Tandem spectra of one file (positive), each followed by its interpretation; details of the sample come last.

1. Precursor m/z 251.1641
data = [(93.070, 9, "C7H9+"), (95.049, 10, "C6H7O+"), (107.085, 10, "C8H11+"), (115.075, 10, "C6H11O2+"), (119.086, 10, "C9H11+"), (121.065, 9, "C8H9O+"), (121.101, 10, "C9H13+"), (131.086, 13, "C10H11+"), (135.080, 12, "C9H11O+"), (145.101, 16, "C11H13+"), (149.096, 19, "C10H13O+"), (159.081, 8), (159.117, 10, "C12H15+"), (163.112, 10, "C11H15O+"), (173.096, 18, "C12H13O+"), (173.133, 12, "C13H17+"), (177.091, 14, "C11H13O2+"), (177.127, 18, "C12H17O+"), (191.107, 100, "C12H15O2+"), (191.143, 23, "C13H19O+"), (195.102, 15, "C11H15O3+"), (205.122, 12, "C13H17O2+"), (205.159, 8, "C14H21O+"), (219.066, 8), (219.102, 12), (233.117, 35), (233.154, 29, "C15H21O2+"), (251.164, 25, "C15H23O3+ precursor")]
Call: The ion is C15H23O3+. Elutes at 480 s.

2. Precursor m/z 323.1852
data = [(105.070, 36, "C8H9+"), (107.086, 36, "C8H11+"), (119.086, 45, "C9H11+"), (131.086, 34, "C10H11+"), (133.101, 45, "C10H13+"), (143.086, 44, "C11H11+"), (145.101, 80, "C11H13+"), (157.101, 61, "C12H13+"), (159.117, 60, "C12H15+"), (171.117, 43, "C13H15+"), (173.096, 33, "C12H13O+"), (185.096, 37), (185.133, 87, "C14H17+"), (189.091, 41, "C12H13O2+"), (199.148, 53, "C15H19+"), (217.086, 40), (227.143, 100, "C16H19O+"), (231.102, 89), (231.137, 34, "C15H19O2+"), (245.117, 40, "C15H17O3+"), (245.154, 69, "C16H21O2+"), (249.112, 37, "C14H17O4+"), (255.138, 71, "C17H19O2+"), (259.169, 37, "C17H23O2+"), (273.148, 75, "C17H21O3+"), (287.165, 53, "C18H23O3+"), (291.159, 37, "C17H23O4+"), (305.175, 42, "C18H25O4+")]
Call: C18H27O5+; most likely C18H26O5 as [M+H]+. No structure assigned. Elutes at 483 s.

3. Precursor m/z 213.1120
data = [(79.054, 11, "C6H7+"), (91.054, 5, "C7H7+"), (93.070, 100, "C7H9+"), (95.049, 2), (107.049, 3), (107.086, 5, "C8H11+"), (111.044, 10, "C6H7O2+"), (111.080, 3), (121.065, 25, "C8H9O+"), (121.101, 2), (125.096, 2), (135.080, 3), (135.117, 3), (139.075, 15, "C8H11O2+"), (149.060, 6, "C9H9O2+"), (153.091, 81, "C9H13O2+"), (181.086, 17, "C10H13O3+"), (199.096, 2)]
Call: C11H17O4+; most likely C11H16O4 as [M+H]+. No structure assigned. Elutes at 487 s.

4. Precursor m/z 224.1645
data = [(136.076, 2), (148.076, 1), (150.091, 3, "C9H12NO+"), (152.107, 4, "C9H14NO+"), (163.099, 3), (164.107, 24, "C10H14NO+"), (178.123, 5, "C11H16NO+"), (206.154, 68, "C13H20NO+"), (224.165, 100, "C13H22NO2+ precursor")]
Call: C13H22NO2+; most likely C13H21NO2 as [M+H]+. No structure assigned. Elutes at 489 s.

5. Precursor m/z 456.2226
data = [(99.044, 31, "C5H7O2+"), (107.086, 30, "C8H11+"), (173.096, 30, "C12H13O+"), (187.112, 31, "C13H15O+"), (201.091, 30, "C13H13O2+"), (203.107, 31, "C13H15O2+"), (215.108, 33), (224.128, 100, "C12H18NO3+"), (227.108, 31, "C15H15O2+"), (241.123, 32, "C16H17O2+"), (259.134, 35, "C16H19O3+"), (269.118, 39), (283.134, 46), (287.129, 44), (301.145, 49), (311.129, 31, "C19H19O4+"), (329.139, 60, "C19H21O5+"), (343.155, 56, "C20H23O5+"), (343.192, 33), (347.150, 52), (357.134, 38, "C20H21O6+"), (361.166, 65, "C20H25O6+"), (371.146, 33), (379.177, 40), (389.161, 61, "C21H25O7+"), (407.172, 77), (421.180, 53), (439.201, 31)]
Call: The ion is C22H34NO9+. Elutes at 490 s.

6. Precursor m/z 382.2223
data = [(81.070, 10, "C6H9+"), (83.086, 14, "C6H11+"), (95.086, 6, "C7H11+"), (125.060, 8, "C7H9O2+"), (133.101, 6, "C10H13+"), (139.075, 9, "C8H11O2+"), (147.117, 10, "C11H15+"), (161.133, 6, "C12H17+"), (195.138, 8, "C12H19O2+"), (217.123, 10, "C14H17O2+"), (245.117, 8), (255.175, 7, "C18H23O+"), (269.155, 6, "C18H21O2+"), (273.186, 18, "C18H25O2+"), (283.170, 9), (287.165, 7, "C18H23O3+"), (291.195, 19, "C18H27O3+"), (301.180, 26, "C19H25O3+"), (305.140, 9), (315.160, 7, "C19H23O4+"), (319.192, 17), (329.175, 9, "C20H25O4+"), (333.134, 6), (333.171, 8), (347.149, 6), (347.186, 100, "C20H27O5+"), (365.159, 7), (365.197, 55, "C20H29O6+")]
Call: C20H32NO6+; most likely C20H28O6 as [M+NH4]+. No structure assigned. Elutes at 490 s.

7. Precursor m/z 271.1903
data = [(79.054, 8, "C6H7+"), (81.070, 26, "C6H9+"), (85.101, 27, "C6H13+"), (93.070, 9, "C7H9+"), (95.086, 26, "C7H11+"), (99.080, 12, "C6H11O+"), (101.060, 9, "C5H9O2+"), (105.070, 9, "C8H9+"), (109.065, 10, "C7H9O+"), (111.044, 12, "C6H7O2+"), (113.096, 30, "C7H13O+"), (119.086, 16, "C9H11+"), (123.080, 10, "C8H11O+"), (129.055, 24, "C6H9O3+"), (133.101, 13, "C10H13+"), (137.096, 8, "C9H13O+"), (141.091, 13, "C8H13O2+"), (161.096, 11), (161.133, 9, "C12H17+"), (175.148, 10, "C13H19+"), (177.127, 19, "C12H17O+"), (179.107, 8), (179.143, 15, "C12H19O+"), (193.122, 9, "C12H17O2+"), (193.159, 32, "C13H21O+"), (203.143, 8, "C14H19O+"), (221.154, 100, "C14H21O2+"), (253.180, 10, "C15H25O3+")]
Call: C15H27O4+; most likely C15H26O4 as [M+H]+. No structure assigned. Elutes at 491 s.

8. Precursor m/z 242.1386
data = [(119.086, 5, "C9H11+"), (147.080, 49, "C10H11O+"), (165.091, 100, "C10H13O2+"), (175.075, 3), (193.086, 20, "C11H13O3+"), (211.097, 25, "C11H15O4+"), (225.112, 5, "C12H17O4+")]
Call: The ion is C12H20NO4+. Elutes at 493 s.

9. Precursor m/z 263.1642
data = [(105.070, 9, "C8H9+"), (107.086, 9, "C8H11+"), (119.086, 14, "C9H11+"), (121.101, 9, "C9H13+"), (129.070, 27, "C10H9+"), (133.101, 13, "C10H13+"), (135.080, 10, "C9H11O+"), (143.086, 16, "C11H11+"), (147.081, 16, "C10H11O+"), (157.101, 28, "C12H13+"), (159.117, 10, "C12H15+"), (161.096, 18, "C11H13O+"), (171.117, 9, "C13H15+"), (175.076, 10, "C11H11O2+"), (175.112, 14, "C12H15O+"), (185.096, 22, "C13H13O+"), (185.132, 10, "C14H17+"), (189.091, 26, "C12H13O2+"), (189.127, 10, "C13H17O+"), (203.107, 58, "C13H15O2+"), (203.143, 15, "C14H19O+"), (207.102, 10, "C12H15O3+"), (217.122, 26, "C14H17O2+"), (227.107, 12), (231.101, 13), (245.118, 27), (245.155, 21, "C16H21O2+"), (263.165, 100, "C16H23O3+ precursor")]
Call: The ion is C16H23O3+. Elutes at 495 s.

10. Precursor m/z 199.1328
data = [(79.054, 3), (81.070, 4), (83.049, 5, "C5H7O+"), (85.065, 4), (93.070, 11, "C7H9+"), (95.086, 11, "C7H11+"), (97.065, 2), (102.091, 4), (105.070, 3), (107.086, 18, "C8H11+"), (109.065, 3), (109.101, 3), (111.044, 100, "C6H7O2+"), (111.080, 3), (121.065, 3), (121.101, 16, "C9H13+"), (125.060, 22, "C7H9O2+"), (127.075, 3), (135.080, 15, "C9H11O+"), (135.117, 24, "C10H15+"), (139.075, 5, "C8H11O2+"), (139.112, 2), (145.101, 23, "C11H13+"), (153.127, 7, "C10H17O+"), (158.154, 34), (163.112, 26, "C11H15O+"), (167.107, 2), (181.122, 37, "C11H17O2+")]
Call: The ion is C11H19O3+. Elutes at 495 s.

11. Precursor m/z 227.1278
data = [(79.054, 6, "C6H7+"), (81.070, 6, "C6H9+"), (83.049, 40, "C5H7O+"), (91.054, 5, "C7H7+"), (93.070, 17, "C7H9+"), (95.086, 6, "C7H11+"), (105.070, 6, "C8H9+"), (107.086, 14, "C8H11+"), (109.101, 4, "C8H13+"), (111.044, 25, "C6H7O2+"), (117.070, 4), (121.065, 8, "C8H9O+"), (121.101, 60, "C9H13+"), (125.096, 4, "C8H13O+"), (131.086, 19, "C10H11+"), (133.101, 17, "C10H13+"), (135.080, 14, "C9H11O+"), (139.112, 10, "C9H15O+"), (149.096, 80, "C10H13O+"), (151.112, 49, "C10H15O+"), (153.091, 4), (163.075, 8, "C10H11O2+"), (167.107, 100, "C10H15O2+"), (173.132, 5), (177.091, 35, "C11H13O2+"), (195.102, 81, "C11H15O3+"), (209.152, 7), (213.112, 30, "C11H17O4+")]
Call: The ion is C12H19O4+. Elutes at 497 s.

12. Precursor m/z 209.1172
data = [(79.054, 10, "C6H7+"), (83.049, 8, "C5H7O+"), (91.054, 21, "C7H7+"), (93.070, 22, "C7H9+"), (95.049, 8, "C6H7O+"), (97.065, 7, "C6H9O+"), (99.081, 5, "C6H11O+"), (105.070, 22, "C8H9+"), (107.049, 4, "C7H7O+"), (107.086, 88, "C8H11+"), (109.065, 5, "C7H9O+"), (117.070, 4), (121.065, 6, "C8H9O+"), (121.101, 33, "C9H13+"), (123.044, 5, "C7H7O2+"), (123.080, 5, "C8H11O+"), (131.086, 31, "C10H11+"), (133.101, 5, "C10H13+"), (135.080, 54, "C9H11O+"), (135.117, 6, "C10H15+"), (149.096, 100, "C10H13O+"), (149.132, 3), (159.081, 4), (162.068, 9), (177.091, 48, "C11H13O2+"), (191.143, 4), (195.102, 11, "C11H15O3+"), (209.117, 11, "C12H17O3+ precursor")]
Call: The ion is C12H17O3+. Elutes at 497 s.

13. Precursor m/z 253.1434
data = [(81.070, 10, "C6H9+"), (95.086, 8, "C7H11+"), (105.070, 10, "C8H9+"), (107.086, 11, "C8H11+"), (109.065, 16, "C7H9O+"), (119.086, 14, "C9H11+"), (121.101, 7, "C9H13+"), (123.081, 7, "C8H11O+"), (127.075, 14, "C7H11O2+"), (133.101, 16, "C10H13+"), (147.080, 8, "C10H11O+"), (147.117, 13, "C11H15+"), (151.075, 19, "C9H11O2+"), (161.096, 12, "C11H13O+"), (169.086, 10, "C9H13O3+"), (175.112, 19, "C12H15O+"), (177.128, 7, "C12H17O+"), (179.070, 28, "C10H11O3+"), (179.143, 8, "C12H19O+"), (193.086, 9, "C11H13O3+"), (193.122, 19, "C12H17O2+"), (197.081, 61, "C10H13O4+"), (203.107, 14, "C13H15O2+"), (207.138, 94, "C13H19O2+"), (221.117, 18, "C13H17O3+"), (221.153, 12), (235.133, 17, "C14H19O3+"), (253.143, 100, "C14H21O4+ precursor")]
Call: C14H21O4+; most likely C14H20O4 as [M+H]+. No structure assigned. Elutes at 497 s.

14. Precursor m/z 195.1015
data = [(79.054, 34, "C6H7+"), (81.070, 35, "C6H9+"), (83.049, 70, "C5H7O+"), (91.054, 33, "C7H7+"), (93.070, 95, "C7H9+"), (95.086, 26, "C7H11+"), (105.070, 27, "C8H9+"), (107.086, 84, "C8H11+"), (111.044, 33, "C6H7O2+"), (117.070, 17, "C9H9+"), (121.065, 56, "C8H9O+"), (121.101, 81, "C9H13+"), (131.086, 43, "C10H11+"), (133.101, 24, "C10H13+"), (135.081, 81, "C9H11O+"), (135.117, 100), (149.096, 90, "C10H13O+"), (149.133, 20), (151.076, 15, "C9H11O2+"), (151.112, 49, "C10H15O+"), (159.117, 17), (163.039, 17), (163.075, 22, "C10H11O2+"), (163.112, 16), (167.107, 55, "C10H15O2+"), (177.091, 37, "C11H13O2+"), (177.127, 30), (195.102, 59, "C11H15O3+ precursor")]
Call: The ion is C11H15O3+. May be an in-source fragment of scan 11. Elutes at 498 s.

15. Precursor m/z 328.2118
data = [(99.044, 68, "C5H7O2+"), (105.070, 39, "C8H9+"), (107.086, 98, "C8H11+"), (109.101, 46, "C8H13+"), (120.056, 55), (121.101, 44, "C9H13+"), (135.080, 40, "C9H11O+"), (141.055, 52, "C7H9O3+"), (145.101, 48, "C11H13+"), (147.117, 36, "C11H15+"), (173.096, 64, "C12H13O+"), (177.091, 43, "C11H13O2+"), (191.107, 67), (201.091, 63), (205.123, 55), (219.102, 69), (233.117, 100, "C14H17O3+"), (247.097, 38), (251.128, 90, "C14H19O4+"), (261.113, 58), (261.148, 43, "C16H21O3+"), (265.144, 39, "C15H21O4+"), (279.123, 88), (279.159, 47, "C16H23O4+"), (293.139, 71), (293.175, 61, "C17H25O4+"), (300.160, 44), (311.149, 76)]
Call: C17H30NO5+; most likely C17H26O5 as [M+NH4]+. No structure assigned. Elutes at 498 s.

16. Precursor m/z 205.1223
data = [(79.054, 13, "C6H7+"), (81.070, 50, "C6H9+"), (91.054, 14, "C7H7+"), (93.070, 19, "C7H9+"), (103.039, 12), (105.070, 27, "C8H9+"), (107.086, 21, "C8H11+"), (109.065, 53, "C7H9O+"), (117.070, 17, "C9H9+"), (119.086, 35, "C9H11+"), (121.101, 19, "C9H13+"), (131.086, 28, "C10H11+"), (133.101, 12, "C10H13+"), (135.080, 11, "C9H11O+"), (135.117, 14, "C10H15+"), (145.065, 14, "C10H9O+"), (145.101, 43, "C11H13+"), (147.081, 19, "C10H11O+"), (149.060, 10, "C9H9O2+"), (159.117, 71, "C12H15+"), (161.133, 12, "C12H17+"), (163.075, 11, "C10H11O2+"), (163.112, 28, "C11H15O+"), (177.055, 19), (177.091, 15, "C11H13O2+"), (177.127, 35, "C12H17O+"), (187.112, 25, "C13H15O+"), (205.122, 100, "C13H17O2+ precursor")]
Call: The ion is C13H17O2+. Possibly an in-source product of scan 15. Elutes at 499 s.

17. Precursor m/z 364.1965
data = [(91.054, 2), (93.070, 6, "C7H9+"), (107.086, 3), (117.070, 4, "C9H9+"), (119.086, 4), (121.065, 8, "C8H9O+"), (135.080, 31, "C9H11O+"), (139.075, 7, "C8H11O2+"), (153.091, 20, "C9H13O2+"), (163.075, 22, "C10H11O2+"), (181.086, 100, "C10H13O3+"), (195.102, 17, "C11H15O3+"), (199.096, 21, "C10H15O4+"), (213.112, 71, "C11H17O4+"), (227.127, 5, "C12H19O4+"), (273.133, 3), (283.118, 19, "C14H19O6+"), (301.128, 10, "C14H21O7+"), (315.145, 2), (347.186, 2)]
Call: C16H30NO8+; most likely C16H26O8 as [M+NH4]+. No structure assigned. Elutes at 500 s.

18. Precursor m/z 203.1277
data = [(79.054, 2), (83.086, 100, "C6H11+"), (93.070, 6, "C7H9+"), (95.086, 3), (97.065, 2), (111.080, 87, "C7H11O+"), (121.065, 3), (125.096, 6, "C8H13O+"), (129.091, 8, "C7H13O2+"), (139.075, 34, "C8H11O2+"), (143.107, 51, "C8H15O2+"), (157.086, 37, "C8H13O3+"), (171.102, 11, "C9H15O3+"), (189.112, 52, "C9H17O4+")]
Call: C10H19O4+; most likely C10H18O4 as [M+H]+. No structure assigned. Likely class: Fatty Acyls. Elutes at 501 s.
Structure candidates for C10H18O4 [M+H]+, most likely first: 18% 8-ethoxy-8-oxooctanoic acid, CCOC(=O)CCCCCCC(=O)O | 13% Dimethyl suberate, COC(=O)CCCCCCC(=O)OC | 9% Sebacic acid, O=C(O)CCCCCCCCC(=O)O | 8% COC(=O)CCCCCCCC(=O)O | 52% other

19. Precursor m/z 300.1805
data = [(93.070, 4, "C7H9+"), (105.070, 3), (119.086, 7, "C9H11+"), (121.101, 3), (131.085, 3), (135.080, 3), (147.080, 4), (147.117, 6, "C11H15+"), (149.096, 5, "C10H13O+"), (159.117, 33, "C12H15+"), (161.133, 14, "C12H17+"), (163.112, 6, "C11H15O+"), (165.091, 12, "C10H13O2+"), (165.127, 5, "C11H17O+"), (177.127, 16, "C12H17O+"), (187.112, 11, "C13H15O+"), (189.127, 24, "C13H17O+"), (191.107, 10, "C12H15O2+"), (205.122, 100, "C13H17O2+"), (207.138, 15, "C13H19O2+"), (223.133, 3), (225.112, 3), (233.117, 11, "C14H17O3+"), (237.149, 46, "C14H21O3+"), (251.128, 41, "C14H19O4+"), (255.159, 3), (269.138, 10, "C14H21O5+"), (283.154, 22, "C15H23O5+")]
Call: C15H26NO5+; most likely C15H22O5 as [M+NH4]+. No structure assigned. Elutes at 502 s.

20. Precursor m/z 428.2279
data = [(99.044, 49, "C5H7O2+"), (213.128, 45, "C15H17O+"), (227.108, 33), (227.143, 33, "C16H19O+"), (241.123, 44), (255.138, 52), (259.133, 40), (269.117, 31), (273.113, 30), (273.149, 54), (283.133, 53, "C18H19O3+"), (287.128, 40), (287.164, 43, "C18H23O3+"), (301.144, 74, "C18H21O4+"), (315.159, 92, "C19H23O4+"), (319.154, 54, "C18H23O5+"), (329.138, 48, "C19H21O5+"), (333.170, 100, "C19H25O5+"), (343.154, 39, "C20H23O5+"), (347.149, 44, "C19H23O6+"), (347.186, 35, "C20H27O5+"), (351.181, 36, "C19H27O6+"), (361.165, 80, "C20H25O6+"), (365.197, 35, "C20H29O6+"), (375.180, 31, "C21H27O6+"), (379.136, 36), (379.176, 92, "C20H27O7+"), (393.192, 59, "C21H29O7+")]
Call: C21H34NO8+; most likely C21H30O8 as [M+NH4]+. No structure assigned. Elutes at 502 s.

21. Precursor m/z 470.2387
data = [(109.065, 59, "C7H9O+"), (119.086, 47, "C9H11+"), (121.065, 49, "C8H9O+"), (135.080, 53, "C9H11O+"), (149.096, 49, "C10H13O+"), (177.091, 47, "C11H13O2+"), (229.122, 48, "C15H17O2+"), (255.139, 55, "C17H19O2+"), (283.133, 54), (287.128, 58), (301.143, 55), (315.123, 47), (315.160, 67), (325.143, 55, "C20H21O4+"), (329.138, 51), (329.175, 51, "C20H25O4+"), (343.154, 89, "C20H23O5+"), (357.169, 77, "C21H25O5+"), (361.126, 50), (361.166, 59, "C20H25O6+"), (371.149, 54, "C21H23O6+"), (375.143, 53), (375.181, 89, "C21H27O6+"), (385.161, 53), (393.197, 54), (403.176, 100, "C22H27O7+"), (421.191, 93), (435.202, 95, "C23H31O8+")]
Call: The ion is C23H36NO9+. Elutes at 503 s.

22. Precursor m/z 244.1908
data = [(81.070, 8, "C6H9+"), (83.086, 8, "C6H11+"), (93.070, 7, "C7H9+"), (95.086, 4), (97.065, 4, "C6H9O+"), (107.086, 7, "C8H11+"), (109.101, 4), (111.080, 4), (121.101, 5, "C9H13+"), (135.117, 3), (149.133, 29, "C11H17+"), (159.117, 6, "C12H15+"), (166.159, 22, "C11H20N+"), (167.143, 14, "C11H19O+"), (177.127, 4, "C12H17O+"), (184.170, 5, "C11H22NO+"), (194.154, 12, "C12H20NO+"), (212.164, 100, "C12H22NO2+"), (244.190, 2, "C13H26NO3+ precursor")]
Call: C13H26NO3+; most likely C13H25NO3 as [M+H]+. No structure assigned. Likely class: Fatty Acyls. Elutes at 503 s.

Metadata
Source given for the study: environmental samples
Acquired on: Q Exactive
Study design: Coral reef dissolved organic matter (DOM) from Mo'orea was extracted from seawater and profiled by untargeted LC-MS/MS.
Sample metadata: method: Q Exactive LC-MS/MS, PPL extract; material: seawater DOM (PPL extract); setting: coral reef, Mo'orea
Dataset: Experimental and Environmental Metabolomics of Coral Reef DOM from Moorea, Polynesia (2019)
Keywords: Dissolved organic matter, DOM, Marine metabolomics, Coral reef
